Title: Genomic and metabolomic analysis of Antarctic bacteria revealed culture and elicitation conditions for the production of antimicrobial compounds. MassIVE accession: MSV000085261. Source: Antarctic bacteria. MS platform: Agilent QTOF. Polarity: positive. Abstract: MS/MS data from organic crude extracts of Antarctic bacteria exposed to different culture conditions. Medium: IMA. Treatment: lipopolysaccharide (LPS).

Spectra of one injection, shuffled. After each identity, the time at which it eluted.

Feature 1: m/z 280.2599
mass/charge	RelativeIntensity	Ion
55.016	180	C3H3O+
55.053	1000	C4H7+
56.019	251
59.038	158
65.036	136
67.052	348	C5H7+
68.055	151
77.038	593	C6H5+
79.055	336	C6H7+
81.066	156
105.070	186	C8H9+
128.060	149
202.090	62
255.084	192
Assignment: The ion is C18H34NO+. Retention time: 147 s.

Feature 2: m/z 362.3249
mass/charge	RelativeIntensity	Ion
55.038	33
55.054	193	C4H7+
56.050	256	C3H6N+
57.045	122
57.070	848	C4H9+
58.064	66	C3H8N+
68.050	85	C4H6N+
69.069	46	C5H9+
70.065	1000	C4H8N+
70.093	24
71.081	27
83.071	107
84.077	63
88.073	169
89.075	83
91.058	58
99.101	86
102.088	122
122.094	27
128.100	47
144.080	40
155.084	29
244.733	68
Assignment: Ion C20H44NO4+, likely [M+H]+ of C20H43NO4; structure open. Class: Organonitrogen compounds. Retention time: 119 s.
Chance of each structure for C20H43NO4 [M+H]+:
0.22 CCCCCCCCCCCCN(CCOCCO)CCOCCO
0.05 CCCCCCCCCCCCOCCOCCN(CCO)CCO (in silico)
0.73 other

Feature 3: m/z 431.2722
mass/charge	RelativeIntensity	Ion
55.053	289	C4H7+
56.047	28
57.033	39
57.052	42
57.069	84	C4H9+
67.053	24
69.069	416	C5H9+
70.070	105
77.039	47	C6H5+
79.056	72
81.072	41
83.086	97	C6H11+
84.044	353	C4H6NO+
84.086	49
86.095	1000	C5H12N+
87.099	25
93.071	61	C7H9+
97.063	49
102.058	30
112.073	21
114.059	38
136.052	51
140.053	69
140.133	83
208.079	60
212.079	33
231.097	30
238.019	24
279.960	20
331.782	29
Assignment: Ion C21H39N2O7+, likely [M+H]+ of C21H38N2O7; structure open. Retention time: 110 s.
Chance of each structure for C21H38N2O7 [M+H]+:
0.09 CCCCCCCC(O)CC(=O)NC(CC(C)C)C(=O)NC(CCC(=O)O)C(=O)O (in silico)
0.04 CCCCCCCC(O)CC(=O)CC(C)CC(N)C(=O)NC(CCC(=O)O)C(=O)O
0.87 other

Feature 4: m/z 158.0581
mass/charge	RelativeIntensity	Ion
50.015	102
51.022	1000	C4H3+
52.031	91
55.932	20
60.985	34
63.023	55	C5H3+
72.933	27
73.008	24
74.017	89
75.021	200
76.028	157
77.037	575	C6H5+
89.038	23
100.014	21
101.036	125
102.045	53
115.049	61
130.056	28
Assignment: The ion is C10H8NO+. Retention time: 50 s.

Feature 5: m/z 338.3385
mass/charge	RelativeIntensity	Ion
53.037	73	C4H5+
55.018	48	C3H3O+
55.053	1000	C4H7+
56.057	126
57.030	49
57.069	265	C4H9+
67.053	102	C5H7+
70.069	29
71.046	53
73.085	30
74.058	26
79.055	29
82.066	35
83.081	55
91.054	32
102.093	31
114.090	66	C6H12NO+
Assignment: The ion is C22H44NO+. Class: Fatty Acyls. Retention time: 191 s.

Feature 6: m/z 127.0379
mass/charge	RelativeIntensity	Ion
50.016	268
51.022	1000	C4H3+
55.932	233
56.946	122
57.934	58
59.929	158
63.022	111	C5H3+
68.997	40	C3HO2+
69.999	101
72.936	35
74.013	61
75.022	80
82.937	111
87.018	35
Assignment: The ion is C6H7O3+. Retention time: 60 s.

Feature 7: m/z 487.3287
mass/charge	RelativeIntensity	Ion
55.017	27
55.051	31
57.069	1000	C4H9+
58.073	60
77.038	119	C6H5+
91.052	205	C7H7+
95.046	26
95.087	32
104.059	24
105.065	51
115.057	24
131.079	38
132.091	32
141.011	222
145.101	26
147.116	54	C11H15+
169.038	231
170.043	33
171.077	35
187.055	37
188.049	36
205.066	22
263.080	187	C14H16O3P+
264.083	34
312.935	33
352.105	22
Assignment: Ion C30H48O3P+, likely [M+H]+ of C30H47O3P; structure open. Class: Benzene and substituted derivatives. Retention time: 193 s.
Chance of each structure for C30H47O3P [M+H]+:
0.08 bis(2,4-ditert-butylphenyl) ethyl phosphite, CCOP(Oc1ccc(C(C)(C)C)cc1C(C)(C)C)Oc1ccc(C(C)(C)C)cc1C(C)(C)C
0.05 CCP(=O)(Oc1ccc(C(C)(C)C)cc1C(C)(C)C)Oc1ccc(C(C)(C)C)cc1C(C)(C)C (in silico)
0.04 2-bis(2,4-ditert-butylphenoxy)phosphanylethanol, CC(C)(C)c1ccc(OP(CCO)Oc2ccc(C(C)(C)C)cc2C(C)(C)C)c(C(C)(C)C)c1
0.83 other

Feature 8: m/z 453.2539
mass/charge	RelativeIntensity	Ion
55.052	569
67.050	470
69.069	79	C5H9+
77.038	343	C6H5+
83.084	172
84.041	511	C2H7NNaO+
86.095	877	C5H12N+
105.067	177
110.019	345
110.975	524
121.098	1000
142.061	747	C8H9NNa+
145.092	134
148.056	758
148.094	172
164.087	179
167.057	259
182.079	470
184.100	55
189.084	390	C5H14N2NaO4+
206.111	189
219.097	360
223.122	710	C15H15N2+
235.116	546	C10H19O6+
351.106	657
Assignment: Ion C21H38N2NaO7+, likely [M+Na]+ of C21H38N2O7; structure open. Another ion of the same compound would help confirm this. Retention time: 110 s.
